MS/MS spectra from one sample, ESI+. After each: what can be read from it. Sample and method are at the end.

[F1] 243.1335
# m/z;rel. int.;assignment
84.0443;69;C4H6NO+
86.0963;100;C5H12N+
102.0911;10;C5H12NO+
123.1165;3;
129.0656;9;C5H9N2O2+
132.1016;73;C6H14NO2+
141.0655;8;C6H9N2O2+
197.1280;70;C10H17N2O2+ (CH2O2 lost)
225.1228;3;
243.1334;15;C11H19N2O4+ (precursor)
Call: Ion formula C11H19N2O4+; adduct and structure open. Class: Carboxylic acids and derivatives. Retention time: 114 s.

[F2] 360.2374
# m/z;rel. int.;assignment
81.0698;5;C6H9+
84.0807;6;C5H10N+
88.0755;3;C4H10NO+
99.0438;4;C5H7O2+
102.0911;31;C5H12NO+
106.0860;6;C4H12NO2+
115.0387;5;C5H7O3+
123.1165;18;C9H15+
146.1172;55;C7H16NO2+
159.0648;16;C7H11O4+
172.1327;3;C9H18NO2+
220.1176;17;C9H18NO5+
260.1485;38;C12H22NO5+
360.2373;100;C18H34NO6+ (precursor)
Call: Likely formula C18H33NO6 ([M+H]+, ion C18H34NO6+). Class: Fatty Acyls. Retention time: 112 s.
Possible structures for C18H33NO6 [M+H]+ (probability): COC(=O)CCC(=O)OCCOCCN1C(C)(C)CC(O)CC1(C)C (in silico), p=13%; COC(=O)CCC(=O)OC1CC(C)(C)N(OCC(C)(C)O)C(C)(C)C1, p=7%; none of these, p=80%

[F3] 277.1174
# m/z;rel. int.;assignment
86.0963;7;C5H12N+
107.0489;3;
136.0754;15;C8H10NO+
171.1126;3;
192.0285;4;
204.0288;100;C10H6NO4+ (C4H11N lost)
249.1593;3;
260.0910;13;C14H14NO4+ (NH3 lost)
277.1177;51;C14H17N2O4+ (precursor)
Call: Ion formula C14H17N2O4+; adduct and structure open. Class: Isoindoles and derivatives. Retention time: 114 s.

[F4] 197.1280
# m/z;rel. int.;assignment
84.0443;100;C4H6NO+
86.0963;93;C5H12N+
96.0442;5;C5H6NO+
113.0707;6;C5H9N2O+ (C5H8O lost)
129.0656;15;C5H9N2O2+ (C5H8 lost)
141.0656;8;C6H9N2O2+ (C4H8 lost)
152.1067;8;C9H14NO+ (CH3NO lost)
197.1283;12;C10H17N2O2+ (precursor)
Call: Ion formula C10H17N2O2+; adduct and structure open. Class: Carboxylic acids and derivatives. Retention time: 109 s.

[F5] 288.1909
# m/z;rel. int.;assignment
84.0444;23;C4H6NO+
84.0807;9;C5H10N+
86.0963;100;C5H12N+
102.0911;18;C5H12NO+
116.0701;23;C5H10NO2+
120.0804;21;C8H10N+
132.0652;9;C5H10NO3+
132.1017;59;C6H14NO2+
133.0687;8;
185.1645;29;C10H21N2O+
197.1282;50;C10H17N2O2+ (C3H9NO2 lost)
221.0806;17;
243.1339;53;C11H19N2O4+ (C2H7N lost)
270.1309;19;
Call: Likely formula C13H25N3O4 ([M+H]+, ion C13H26N3O4+). Retention time: 112 s.

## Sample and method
Source: Homo sapiens
Acquired on: Q Exactive
Extract: methanol-water (1:1)
Method: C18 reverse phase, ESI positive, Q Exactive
Material: tooth powder
Clinical group: no disease reported
Dataset: phase2 1000 teeth
Tags: Teeth, Stains
MassIVE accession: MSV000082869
